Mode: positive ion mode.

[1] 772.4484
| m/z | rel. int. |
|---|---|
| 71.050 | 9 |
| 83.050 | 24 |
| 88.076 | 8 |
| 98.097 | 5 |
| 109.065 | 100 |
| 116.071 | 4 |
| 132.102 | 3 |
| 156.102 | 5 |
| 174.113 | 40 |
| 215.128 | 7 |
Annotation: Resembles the [M+H]+ spectrum of Turimycin H-5 (COC1C(O)CC(=O)OC(C)CC=CC=CC(O)C(C)CC(CC=O)C1OC1OC(C)C(OC2CC(C)(O)C(OC(=O)CC(C)C)C(C)O2)C(N(C)C)C1O, m/z 786.4634); the precursor differs by -CH2. That gives C39H65NO14 ([M+H]+). Likely change: one CH2 fewer (demethylated form or lower homolog). Retention time: 342 s.
Annotated peaks: 71.050: C4H7O+; 83.050: C5H7O+; 88.076: C4H10NO+; 98.097: C6H12N+; 109.065: C7H9O+; 116.071: C5H10NO2+; 132.102: C6H14NO2+; 156.102: C8H14NO2+; 174.113: C8H16NO3+; 215.128: C11H19O4+

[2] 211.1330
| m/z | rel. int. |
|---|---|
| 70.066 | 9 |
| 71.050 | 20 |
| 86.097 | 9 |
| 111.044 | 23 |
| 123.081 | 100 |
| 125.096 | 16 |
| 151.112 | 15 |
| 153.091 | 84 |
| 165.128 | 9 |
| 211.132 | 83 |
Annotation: Composition C12H19O3+; not identified further. (p = 1.00). Retention time: 374 s.
Annotated peaks: 71.050: C4H7O+; 111.044: C6H7O2+; 123.081: C8H11O+ loss of C4H8O2; 125.096: C8H13O+ loss of C4H6O2; 151.112: C10H15O+ loss of C2H4O2; 153.091: C9H13O2+ loss of C3H6O; 165.128: C11H17O+ loss of CH2O2; 211.132: C12H19O3+ precursor

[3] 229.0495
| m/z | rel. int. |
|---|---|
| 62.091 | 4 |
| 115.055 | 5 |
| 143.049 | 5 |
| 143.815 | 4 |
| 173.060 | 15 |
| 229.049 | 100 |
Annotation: Composition C13H9O4+; not identified further. (p = 0.93). Retention time: 356 s.
Ranked candidates for C13H8O4 [M+H]+: 5-acetylfuro[3,2-g]chromen-7-one, CC(=O)c1cc(=O)oc2cc3occc3cc12, p=0.35; benzo[f][1,3]benzodioxole-6,7-dicarbaldehyde, O=Cc1cc2cc3c(cc2cc1C=O)OCO3, p=0.15; 7-ethenyl-5-hydroxy-1-oxoindene-4,6-dicarbaldehyde, C=Cc1c(C=O)c(O)c(C=O)c2c1C(=O)C=C2, p=0.03; something else, p=0.47
Annotated peaks: 115.055: C9H7+; 143.049: C10H7O+ loss of C3H2O3; 173.060: C11H9O2+ loss of C2O2; 229.049: C13H9O4+ precursor

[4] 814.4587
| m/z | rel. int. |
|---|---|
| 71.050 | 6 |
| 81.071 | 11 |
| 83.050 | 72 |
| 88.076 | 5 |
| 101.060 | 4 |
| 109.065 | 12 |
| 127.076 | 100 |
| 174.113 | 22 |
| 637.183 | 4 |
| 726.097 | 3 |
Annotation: Putatively midecamycin (C41H67NO15, [M+H]+): CCC(=O)OC1CC(=O)OC(C)CC=CC=CC(O)C(C)CC(CC=O)C(OC2OC(C)C(OC3CC(C)(O)C(OC(=O)CC)C(C)O3)C(N(C)C)C2O)C1OC. Belongs to Organic oxygen compounds > Organooxygen compounds. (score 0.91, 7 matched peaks). Retention time: 346 s.
Annotated peaks: 71.050: C4H7O+; 81.071: C6H9+; 83.050: C5H7O+; 88.076: C4H10NO+; 109.065: C7H9O+; 127.076: C7H11O2+; 174.113: C8H16NO3+

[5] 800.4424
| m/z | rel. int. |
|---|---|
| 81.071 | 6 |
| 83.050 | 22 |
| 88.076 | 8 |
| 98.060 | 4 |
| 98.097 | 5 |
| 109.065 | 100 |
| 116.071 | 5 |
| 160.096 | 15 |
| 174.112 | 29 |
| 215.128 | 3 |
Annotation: Composition C40H66NO15+; not identified further. Likely class: Carboxylic acids and derivatives. (p = 1.00). Retention time: 349 s.
Annotated peaks: 81.071: C6H9+; 83.050: C5H7O+; 88.076: C4H10NO+; 98.097: C6H12N+; 109.065: C7H9O+; 116.071: C5H10NO2+; 160.096: C7H14NO3+; 174.112: C8H16NO3+

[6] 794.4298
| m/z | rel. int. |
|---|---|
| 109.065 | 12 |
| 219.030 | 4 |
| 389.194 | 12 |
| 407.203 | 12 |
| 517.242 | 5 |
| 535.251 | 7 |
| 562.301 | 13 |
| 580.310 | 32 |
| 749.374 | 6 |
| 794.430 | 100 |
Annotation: Ion C39H65NNaO14+, likely [M+Na]+ of C39H65NO14; structure open. Likely class: Organooxygen compounds. (p = 0.96). Retention time: 357 s.
Ranked candidates for C39H65NO14 [M+Na]+: Leucomycin A5, CCCC(=O)OC1C(C)OC(OC2C(C)OC(OC3C(CC=O)CC(C)C(O)C=CC=CCC(C)OC(=O)CC(O)C3OC)C(O)C2N(C)C)CC1(C)O, p=0.45; CCC(=O)OC1C(C)OC(OC2C(C)OC(OC3C(CC=O)CC(C)C(O)C=CC=CCC(C)OC(=O)CC(O)C3OC)C(O)C2N(C)C)CC1(C)OC, p=0.07; COC1C(O)CC(=O)OC(C)CC=CC=CC(O)C(C)CC(CC=O)C1OC1OC(C)C(OC2CC(C)(O)C(OC(=O)C(C)C)C(C)O2)C(N(C)C)C1O (in silico), p=0.05; CCCC(=O)OC1(C)CC(OC2C(C)OC(OC3C(CC=O)CC(C)C(O)C=CC=CCC(C)OC(=O)CC(O)C3OC)C(O)C2N(C)C)OC(C)C1O, p=0.03; something else, p=0.40
Annotated peaks: 109.065: C7H9O+; 389.194: C20H30NaO6+; 517.242: C26H38NaO9+; 535.251: C26H40NaO10+; 580.310: C28H47NNaO10+; 749.374: C37H58NaO14+ loss of C2H7N; 794.430: C39H65NNaO14+ precursor

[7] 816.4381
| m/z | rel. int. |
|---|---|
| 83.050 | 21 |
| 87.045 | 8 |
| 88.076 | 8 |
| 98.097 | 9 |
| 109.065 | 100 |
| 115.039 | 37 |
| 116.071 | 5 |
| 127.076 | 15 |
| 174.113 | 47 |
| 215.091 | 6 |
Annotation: Composition C40H66NO16+; not identified further. (p = 0.99). Retention time: 328 s.
Annotated peaks: 83.050: C5H7O+; 87.045: C4H7O2+; 88.076: C4H10NO+; 98.097: C6H12N+; 109.065: C7H9O+; 115.039: C5H7O3+; 116.071: C5H10NO2+; 127.076: C7H11O2+; 174.113: C8H16NO3+

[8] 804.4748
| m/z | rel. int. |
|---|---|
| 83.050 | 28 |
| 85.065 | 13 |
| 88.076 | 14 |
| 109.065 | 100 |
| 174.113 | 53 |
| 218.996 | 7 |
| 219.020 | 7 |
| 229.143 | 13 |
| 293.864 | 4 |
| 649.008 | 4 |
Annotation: Ion C40H70NO15+, likely [M+H]+ of C40H69NO15; structure open. (p = 0.97). Retention time: 375 s.
Ranked candidates for C40H69NO15 [M+H]+: COC1C(OC(C)=O)CC(=O)OC(C)CCCC(O)C(C)CC(CC=O)C1OC1OC(C)C(OC2CC(C)(O)C(OC(=O)CC(C)C)C(C)O2)C(N(C)C)C1O, p=0.07; COC(C(O)CC(=O)O)C(OC1OC(C)C(OC2CC(C)(O)C(OC(=O)CC(C)C)C(C)O2)C(N(C)C)C1O)C(CC=O)CC(C)C(O)C=CC=CCC(C)O (in silico), p=0.06; something else, p=0.87
Annotated peaks: 83.050: C5H7O+; 85.065: C5H9O+; 88.076: C4H10NO+; 109.065: C7H9O+; 174.113: C8H16NO3+; 229.143: C12H21O4+

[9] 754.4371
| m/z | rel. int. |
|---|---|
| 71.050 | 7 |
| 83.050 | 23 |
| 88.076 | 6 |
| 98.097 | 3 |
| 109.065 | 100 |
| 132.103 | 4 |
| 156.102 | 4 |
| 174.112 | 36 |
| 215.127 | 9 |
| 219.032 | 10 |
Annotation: Composition C39H64NO13+; not identified further. (p = 0.98). Retention time: 350 s.
Annotated peaks: 71.050: C4H7O+; 83.050: C5H7O+; 88.076: C4H10NO+; 109.065: C7H9O+; 156.102: C8H14NO2+; 174.112: C8H16NO3+; 215.127: C11H19O4+

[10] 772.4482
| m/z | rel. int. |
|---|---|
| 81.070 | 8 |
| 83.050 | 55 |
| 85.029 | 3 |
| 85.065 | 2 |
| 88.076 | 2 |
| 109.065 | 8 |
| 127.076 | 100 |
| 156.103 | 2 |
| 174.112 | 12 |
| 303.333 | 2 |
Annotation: Composition C39H66NO14+; not identified further. (p = 1.00). Retention time: 327 s.
Annotated peaks: 81.070: C6H9+; 83.050: C5H7O+; 109.065: C7H9O+; 127.076: C7H11O2+; 174.112: C8H16NO3+

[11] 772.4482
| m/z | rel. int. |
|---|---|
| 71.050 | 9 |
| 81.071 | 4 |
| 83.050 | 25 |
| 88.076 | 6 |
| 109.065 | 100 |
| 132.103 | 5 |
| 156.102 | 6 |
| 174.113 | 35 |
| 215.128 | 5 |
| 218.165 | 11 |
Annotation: Level 3: related to the [M+H]+ ion of Turimycin H-5, COC1C(O)CC(=O)OC(C)CC=CC=CC(O)C(C)CC(CC=O)C1OC1OC(C)C(OC2CC(C)(O)C(OC(=O)CC(C)C)C(C)O2)C(N(C)C)C1O, with -CH2 (-14.0157 Da). Formula C39H65NO14, [M+H]+. Probably one CH2 fewer (demethylated form or lower homolog); the site is not known. The formula is firmer than the structure. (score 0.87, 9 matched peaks). Retention time: 372 s.
Annotated peaks: 71.050: C4H7O+; 81.071: C6H9+; 83.050: C5H7O+; 88.076: C4H10NO+; 109.065: C7H9O+; 132.103: C6H14NO2+; 156.102: C8H14NO2+; 174.113: C8H16NO3+; 215.128: C11H19O4+

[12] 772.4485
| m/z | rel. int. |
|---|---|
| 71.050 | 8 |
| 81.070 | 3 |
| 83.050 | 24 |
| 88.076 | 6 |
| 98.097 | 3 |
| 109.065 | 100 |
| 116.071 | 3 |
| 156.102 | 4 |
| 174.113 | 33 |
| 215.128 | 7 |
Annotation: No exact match. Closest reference: Turimycin H-5, COC1C(O)CC(=O)OC(C)CC=CC=CC(O)C(C)CC(CC=O)C1OC1OC(C)C(OC2CC(C)(O)C(OC(=O)CC(C)C)C(C)O2)C(N(C)C)C1O ([M+H]+ 786.4634), shifted by -14.0157 (-CH2). Ion C39H66NO14+, neutral C39H65NO14. Suggests one CH2 fewer (demethylated form or lower homolog). Retention time: 364 s.
Annotated peaks: 71.050: C4H7O+; 81.070: C6H9+; 83.050: C5H7O+; 88.076: C4H10NO+; 98.097: C6H12N+; 109.065: C7H9O+; 116.071: C5H10NO2+; 156.102: C8H14NO2+; 174.113: C8H16NO3+; 215.128: C11H19O4+

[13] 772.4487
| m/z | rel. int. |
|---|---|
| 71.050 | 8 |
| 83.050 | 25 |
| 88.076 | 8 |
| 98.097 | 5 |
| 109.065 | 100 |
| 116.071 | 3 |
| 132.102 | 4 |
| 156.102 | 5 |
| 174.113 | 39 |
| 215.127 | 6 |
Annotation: Level 3: related to the [M+H]+ ion of Turimycin H-5, COC1C(O)CC(=O)OC(C)CC=CC=CC(O)C(C)CC(CC=O)C1OC1OC(C)C(OC2CC(C)(O)C(OC(=O)CC(C)C)C(C)O2)C(N(C)C)C1O, with -CH2 (-14.0157 Da). Likely C39H65NO14, observed as [M+H]+. Probably one CH2 fewer (demethylated form or lower homolog); the site is not known. Retention time: 377 s.
Annotated peaks: 71.050: C4H7O+; 83.050: C5H7O+; 88.076: C4H10NO+; 98.097: C6H12N+; 109.065: C7H9O+; 116.071: C5H10NO2+; 132.102: C6H14NO2+; 156.102: C8H14NO2+; 174.113: C8H16NO3+

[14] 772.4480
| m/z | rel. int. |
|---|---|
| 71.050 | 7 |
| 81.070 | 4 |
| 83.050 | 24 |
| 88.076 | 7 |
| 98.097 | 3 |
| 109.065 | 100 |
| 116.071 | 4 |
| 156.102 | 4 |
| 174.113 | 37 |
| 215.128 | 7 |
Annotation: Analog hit: Turimycin H-5 | COC1C(O)CC(=O)OC(C)CC=CC=CC(O)C(C)CC(CC=O)C1OC1OC(C)C(OC2CC(C)(O)C(OC(=O)CC(C)C)C(C)O2)C(N(C)C)C1O | [M+H]+ | delta -14.0157 | -CH2. Ion C39H66NO14+, neutral C39H65NO14. Probably one CH2 fewer (demethylated form or lower homolog); the site is not known. Retention time: 359 s.
Annotated peaks: 71.050: C4H7O+; 81.070: C6H9+; 83.050: C5H7O+; 88.076: C4H10NO+; 98.097: C6H12N+; 109.065: C7H9O+; 116.071: C5H10NO2+; 156.102: C8H14NO2+; 174.113: C8H16NO3+; 215.128: C11H19O4+

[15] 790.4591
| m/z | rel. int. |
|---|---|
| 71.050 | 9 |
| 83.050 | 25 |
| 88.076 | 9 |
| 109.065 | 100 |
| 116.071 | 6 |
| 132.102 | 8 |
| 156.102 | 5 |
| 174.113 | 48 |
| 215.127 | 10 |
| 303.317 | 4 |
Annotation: Composition C39H68NO15+; not identified further. Likely class: Fatty Acyls. (p = 0.99). Retention time: 361 s.
Annotated peaks: 71.050: C4H7O+; 83.050: C5H7O+; 88.076: C4H10NO+; 109.065: C7H9O+; 116.071: C5H10NO2+; 132.102: C6H14NO2+; 156.102: C8H14NO2+; 174.113: C8H16NO3+; 215.127: C11H19O4+

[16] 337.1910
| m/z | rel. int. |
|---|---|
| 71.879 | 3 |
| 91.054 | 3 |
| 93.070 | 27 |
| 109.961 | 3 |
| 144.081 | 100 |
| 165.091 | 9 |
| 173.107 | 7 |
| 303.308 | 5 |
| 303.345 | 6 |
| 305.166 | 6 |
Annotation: Level 2: Catharanthine | C21H24N2O2 | [M+H]+ | CCC1=CC2CN3CCc4c([nH]c5ccccc45)C(C(=O)OC)(C2)C13 Regioisomers cannot be ruled out by MS2. (Ibogan-type alkaloids). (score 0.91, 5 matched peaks). Retention time: 338 s.
Annotated peaks: 91.054: C7H7+; 93.070: C7H9+; 144.081: C10H10N+; 165.091: C10H13O2+; 173.107: C11H13N2+

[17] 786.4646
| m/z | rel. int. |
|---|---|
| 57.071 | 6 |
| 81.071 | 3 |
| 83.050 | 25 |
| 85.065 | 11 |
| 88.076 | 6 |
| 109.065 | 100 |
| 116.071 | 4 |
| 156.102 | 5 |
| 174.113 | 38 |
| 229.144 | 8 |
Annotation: Putatively Turimycin H-5 (C40H67NO14, [M+H]+): COC1C(O)CC(=O)OC(C)CC=CC=CC(O)C(C)CC(CC=O)C1OC1OC(C)C(OC2CC(C)(O)C(OC(=O)CC(C)C)C(C)O2)C(N(C)C)C1O. (Organooxygen compounds). Retention time: 387 s.
Annotated peaks: 57.071: C4H9+ (*CC(C)C); 81.071: C6H9+; 83.050: C5H7O+; 85.065: C5H9O+ (*C(=O)CC(C)C); 88.076: C4H10NO+; 109.065: C7H9O+; 116.071: C5H10NO2+; 156.102: C8H14NO2+; 174.113: C8H16NO3+; 229.144: C12H21O4+ (*C1CC(C)(O)C(OC(=O)CC(C)C)C(C)O1)

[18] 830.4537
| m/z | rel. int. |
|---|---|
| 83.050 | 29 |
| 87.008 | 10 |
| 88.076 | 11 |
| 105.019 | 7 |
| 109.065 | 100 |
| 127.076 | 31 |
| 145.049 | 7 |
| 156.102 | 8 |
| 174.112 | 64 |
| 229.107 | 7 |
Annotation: Ion C41H68NO16+, likely [M+H]+ of C41H67NO16; structure open. (p = 0.99). Retention time: 369 s.
Annotated peaks: 83.050: C5H7O+; 87.008: C3H3O3+; 88.076: C4H10NO+; 105.019: C3H5O4+; 109.065: C7H9O+; 127.076: C7H11O2+; 145.049: C6H9O4+; 156.102: C8H14NO2+; 174.112: C8H16NO3+; 229.107: C11H17O5+

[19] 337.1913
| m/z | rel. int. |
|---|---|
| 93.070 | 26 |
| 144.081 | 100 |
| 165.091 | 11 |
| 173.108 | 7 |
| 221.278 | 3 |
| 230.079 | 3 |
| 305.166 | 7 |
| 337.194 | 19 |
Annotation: Composition C21H25N2O2+; not identified further. (p = 1.00). Retention time: 344 s.
Annotated peaks: 93.070: C7H9+; 144.081: C10H10N+; 165.091: C10H13O2+; 173.108: C11H13N2+; 305.166: C20H21N2O+ loss of CH4O; 337.194: C21H25N2O2+ precursor

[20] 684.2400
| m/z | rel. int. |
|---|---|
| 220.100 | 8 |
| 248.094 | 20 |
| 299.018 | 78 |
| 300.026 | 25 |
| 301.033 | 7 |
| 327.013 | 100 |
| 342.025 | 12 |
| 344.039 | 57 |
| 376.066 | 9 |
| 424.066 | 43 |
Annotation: Ion C33H43BrN5O6+, likely [M+H]+ of C33H42BrN5O6; structure open. Likely class: Ergoline and derivatives. (p = 0.90). Retention time: 385 s.
Annotated peaks: 248.094: C14H10N5+; 327.013: C16H12BrN2O+; 342.025: C16H13BrN3O+; 344.039: C16H15BrN3O+; 376.066: C17H19BrN3O2+; 424.066: C21H19BrN3O2+

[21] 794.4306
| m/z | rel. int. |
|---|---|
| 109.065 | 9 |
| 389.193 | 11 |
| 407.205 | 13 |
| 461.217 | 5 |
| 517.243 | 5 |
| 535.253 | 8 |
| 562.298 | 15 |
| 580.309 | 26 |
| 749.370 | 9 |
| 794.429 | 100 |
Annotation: Ion C39H65NNaO14+, likely [M+Na]+ of C39H65NO14; structure open. Likely class: Organooxygen compounds. (p = 0.97). Retention time: 346 s.
Ranked candidates for C39H65NO14 [M+Na]+: Leucomycin A5, CCCC(=O)OC1C(C)OC(OC2C(C)OC(OC3C(CC=O)CC(C)C(O)C=CC=CCC(C)OC(=O)CC(O)C3OC)C(O)C2N(C)C)CC1(C)O, p=0.47; CCCC(=O)OC1(C)CC(OC2C(C)OC(OC3C(CC=O)CC(C)C(O)C=CC=CCC(C)OC(=O)CC(O)C3OC)C(O)C2N(C)C)OC(C)C1O, p=0.03; COC1C(O)CC(=O)OC(C)CC=CC=CC(O)C(C)CC(CC=O)C1OC1OC(C)C(OC2CC(C)(O)C(OC(=O)C(C)C)C(C)O2)C(N(C)C)C1O (in silico), p=0.03; something else, p=0.47
Annotated peaks: 109.065: C7H9O+; 389.193: C20H30NaO6+; 407.205: C20H32NaO7+; 461.217: C25H33O8+; 517.243: C26H38NaO9+; 535.253: C26H40NaO10+; 794.429: C39H65NNaO14+ precursor

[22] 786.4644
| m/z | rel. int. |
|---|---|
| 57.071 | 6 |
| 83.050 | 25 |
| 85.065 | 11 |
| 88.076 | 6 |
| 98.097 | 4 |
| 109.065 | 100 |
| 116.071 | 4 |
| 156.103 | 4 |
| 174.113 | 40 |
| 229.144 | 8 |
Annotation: Neutral formula C40H67NO14 ([M+H]+); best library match Turimycin H-5, SMILES CC1OC(OC2C(CC=O)CC(C)C(O)C=CC=CCC(C)OC(=O)CC(O)C2OC)C(O)C(N(C)C)C1OC1CC(C)(O)C(OC(=O)CC(C)C)C(C)O1. Retention time: 371 s.
Annotated peaks: 57.071: C4H9+ (*CC(C)C); 83.050: C5H7O+; 85.065: C5H9O+ (*C(=O)CC(C)C); 88.076: C4H10NO+; 98.097: C6H12N+; 109.065: C7H9O+; 116.071: C5H10NO2+; 156.103: C8H14NO2+; 174.113: C8H16NO3+; 229.144: C12H21O4+ (*C1CC(C)(O)C(OC(=O)CC(C)C)C(C)O1)

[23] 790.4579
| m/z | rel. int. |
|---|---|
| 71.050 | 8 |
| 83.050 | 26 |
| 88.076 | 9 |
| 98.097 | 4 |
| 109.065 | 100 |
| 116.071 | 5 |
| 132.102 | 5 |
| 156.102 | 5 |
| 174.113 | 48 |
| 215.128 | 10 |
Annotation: Composition C39H68NO15+; not identified further. (p = 0.99). Retention time: 356 s.
Annotated peaks: 71.050: C4H7O+; 83.050: C5H7O+; 88.076: C4H10NO+; 98.097: C6H12N+; 109.065: C7H9O+; 116.071: C5H10NO2+; 132.102: C6H14NO2+; 156.102: C8H14NO2+; 174.113: C8H16NO3+; 215.128: C11H19O4+

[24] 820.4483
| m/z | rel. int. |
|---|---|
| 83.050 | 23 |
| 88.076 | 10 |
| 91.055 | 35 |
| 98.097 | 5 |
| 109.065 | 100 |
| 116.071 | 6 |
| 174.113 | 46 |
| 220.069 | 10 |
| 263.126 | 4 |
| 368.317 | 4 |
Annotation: Composition C43H66NO14+; not identified further. Likely class: Organooxygen compounds. (p = 0.93). Retention time: 388 s.
Annotated peaks: 83.050: C5H7O+; 88.076: C4H10NO+; 91.055: C7H7+; 98.097: C6H12N+; 109.065: C7H9O+; 116.071: C5H10NO2+; 174.113: C8H16NO3+

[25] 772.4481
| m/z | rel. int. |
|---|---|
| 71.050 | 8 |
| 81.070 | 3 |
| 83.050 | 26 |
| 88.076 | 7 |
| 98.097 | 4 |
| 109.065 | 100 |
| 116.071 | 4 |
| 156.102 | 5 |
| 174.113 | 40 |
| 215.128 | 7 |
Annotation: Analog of Turimycin H-5 (COC1C(O)CC(=O)OC(C)CC=CC=CC(O)C(C)CC(CC=O)C1OC1OC(C)C(OC2CC(C)(O)C(OC(=O)CC(C)C)C(C)O2)C(N(C)C)C1O); mass difference -14.0157, -CH2. That gives C39H65NO14 ([M+H]+). Reads as one CH2 fewer (demethylated form or lower homolog). Retention time: 347 s.
Annotated peaks: 71.050: C4H7O+; 81.070: C6H9+; 83.050: C5H7O+; 88.076: C4H10NO+; 98.097: C6H12N+; 109.065: C7H9O+; 116.071: C5H10NO2+; 156.102: C8H14NO2+; 174.113: C8H16NO3+; 215.128: C11H19O4+

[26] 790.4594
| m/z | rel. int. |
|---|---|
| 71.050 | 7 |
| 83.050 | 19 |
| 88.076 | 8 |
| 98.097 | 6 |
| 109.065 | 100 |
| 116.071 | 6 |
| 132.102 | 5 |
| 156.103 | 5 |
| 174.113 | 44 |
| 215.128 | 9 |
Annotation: Composition C39H68NO15+; not identified further. Likely class: Fatty Acyls. (p = 0.99). Retention time: 345 s.
Annotated peaks: 71.050: C4H7O+; 83.050: C5H7O+; 88.076: C4H10NO+; 98.097: C6H12N+; 109.065: C7H9O+; 116.071: C5H10NO2+; 132.102: C6H14NO2+; 156.103: C8H14NO2+; 174.113: C8H16NO3+; 215.128: C11H19O4+

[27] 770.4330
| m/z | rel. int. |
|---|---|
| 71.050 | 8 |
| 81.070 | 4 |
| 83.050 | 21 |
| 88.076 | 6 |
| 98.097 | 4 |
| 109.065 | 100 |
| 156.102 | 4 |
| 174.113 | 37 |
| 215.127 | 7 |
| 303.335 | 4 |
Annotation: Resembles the [M+H]+ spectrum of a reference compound (COC1C(O)CC(=O)OC(C)C=CC=CCC(=O)C(C)CC(CC=O)C1OC1OC(C)C(OC2CC(C)(O)C(OC(=O)CC(C)C)C(C)O2)C(N(C)C)C1O, m/z 784.4478); the precursor differs by -CH2. So [M+H]+ of C39H63NO14. Likely change: one CH2 fewer (demethylated form or lower homolog). Retention time: 379 s.
Annotated peaks: 71.050: C4H7O+; 81.070: C6H9+; 83.050: C5H7O+; 88.076: C4H10NO+; 98.097: C6H12N+; 109.065: C7H9O+; 156.102: C8H14NO2+; 174.113: C8H16NO3+

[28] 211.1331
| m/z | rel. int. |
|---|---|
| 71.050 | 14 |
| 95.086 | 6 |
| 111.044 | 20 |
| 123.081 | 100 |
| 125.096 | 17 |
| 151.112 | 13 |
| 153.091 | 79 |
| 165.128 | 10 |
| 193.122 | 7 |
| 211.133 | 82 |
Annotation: Composition C12H19O3+; not identified further. (p = 1.00). Retention time: 363 s.
Annotated peaks: 71.050: C4H7O+; 95.086: C7H11+; 111.044: C6H7O2+; 123.081: C8H11O+ loss of C4H8O2; 125.096: C8H13O+ loss of C4H6O2; 151.112: C10H15O+ loss of C2H4O2; 153.091: C9H13O2+ loss of C3H6O; 165.128: C11H17O+ loss of CH2O2; 193.122: C12H17O2+ loss of H2O; 211.133: C12H19O3+ precursor

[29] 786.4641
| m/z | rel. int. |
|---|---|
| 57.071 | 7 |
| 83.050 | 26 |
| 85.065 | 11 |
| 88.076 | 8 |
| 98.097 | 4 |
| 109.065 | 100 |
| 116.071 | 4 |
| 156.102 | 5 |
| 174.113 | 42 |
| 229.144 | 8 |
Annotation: Turimycin H-5, C40H67NO14, [M+H]+, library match (level 2). SMILES COC1C(O)CC(=O)OC(C)CC=CC=CC(O)C(C)CC(CC=O)C1OC1OC(C)C(OC2CC(C)(O)C(OC(=O)CC(C)C)C(C)O2)C(N(C)C)C1O. Retention time: 377 s.
Annotated peaks: 57.071: C4H9+ (*CC(C)C); 83.050: C5H7O+; 85.065: C5H9O+ (*C(=O)CC(C)C); 88.076: C4H10NO+; 98.097: C6H12N+; 109.065: C7H9O+; 116.071: C5H10NO2+; 156.102: C8H14NO2+; 174.113: C8H16NO3+; 229.144: C12H21O4+ (*C1CC(C)(O)C(OC(=O)CC(C)C)C(C)O1)

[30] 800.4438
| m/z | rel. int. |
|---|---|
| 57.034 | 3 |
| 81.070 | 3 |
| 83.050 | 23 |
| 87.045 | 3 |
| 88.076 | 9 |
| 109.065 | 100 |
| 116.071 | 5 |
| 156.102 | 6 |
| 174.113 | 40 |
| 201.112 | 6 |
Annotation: Composition C40H66NO15+; not identified further. Likely class: Carboxylic acids and derivatives. (p = 1.00). Retention time: 339 s.
Annotated peaks: 83.050: C5H7O+; 88.076: C4H10NO+; 109.065: C7H9O+; 116.071: C5H10NO2+; 156.102: C8H14NO2+; 174.113: C8H16NO3+; 201.112: C10H17O4+

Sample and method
Mass spectrometer: Q Exactive HF
Preparation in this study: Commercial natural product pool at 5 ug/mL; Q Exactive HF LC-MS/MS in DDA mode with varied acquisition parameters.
Sample metadata: material: commercial natural products pool; dose: 5 ug/mL; method: DDA, apex trigger off
Data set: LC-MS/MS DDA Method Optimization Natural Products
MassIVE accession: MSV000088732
